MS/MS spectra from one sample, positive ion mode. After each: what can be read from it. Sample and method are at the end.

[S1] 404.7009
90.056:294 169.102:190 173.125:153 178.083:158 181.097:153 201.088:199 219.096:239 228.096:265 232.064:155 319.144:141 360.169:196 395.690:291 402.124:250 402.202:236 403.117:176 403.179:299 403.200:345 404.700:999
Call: No confident match or formula. RT = 114 s

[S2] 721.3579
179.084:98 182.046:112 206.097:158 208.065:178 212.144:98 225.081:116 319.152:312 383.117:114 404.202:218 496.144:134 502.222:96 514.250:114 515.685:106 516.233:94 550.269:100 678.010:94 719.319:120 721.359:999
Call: Unassigned. RT = 144 s

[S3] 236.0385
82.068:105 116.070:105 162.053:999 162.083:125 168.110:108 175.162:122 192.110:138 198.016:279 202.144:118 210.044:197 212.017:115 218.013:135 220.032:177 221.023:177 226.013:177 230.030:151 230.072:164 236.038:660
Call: No annotation. RT = 139 s

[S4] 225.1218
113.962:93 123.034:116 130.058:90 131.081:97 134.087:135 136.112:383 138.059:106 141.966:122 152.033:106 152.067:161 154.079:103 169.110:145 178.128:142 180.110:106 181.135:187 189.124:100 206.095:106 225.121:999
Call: No confident match or formula. RT = 149 s

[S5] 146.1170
84.045:34[C4H6NO+ (C3H10O lost)] 84.083:13 86.097:52[C5H12N+ (C2H4O2 lost)] 87.044:28[C4H7O2+ (C3H9N lost)] 100.077:11[C5H10NO+ (C2H6O lost)] 100.112:164[C6H14N+ (CH2O2 lost)] 101.115:14 102.054:14[C4H8NO2+ (C3H8 lost)] 102.094:13 103.127:16 112.075:12[C6H10NO+ (CH6O lost)] 119.049:14 128.071:13 128.107:94[C7H14NO+ (H2O lost)] 129.101:34 130.051:26 130.086:27[C6H12NO2+ (CH4 lost)] 146.117:999[C7H16NO2+ (precursor)]
Call: Ion formula C7H16NO2+; adduct and structure open. RT = 18 s

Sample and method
Source: Mus musculus
MS platform: maXis
Run details: method: reverse phase C18, ESI positive, maXis Impact HD; strain: C57Bl/6; material: feces; time: 2 months; treatment: normal chow diet; extract: ethanol-water (9:1); antibiotics: none
Study: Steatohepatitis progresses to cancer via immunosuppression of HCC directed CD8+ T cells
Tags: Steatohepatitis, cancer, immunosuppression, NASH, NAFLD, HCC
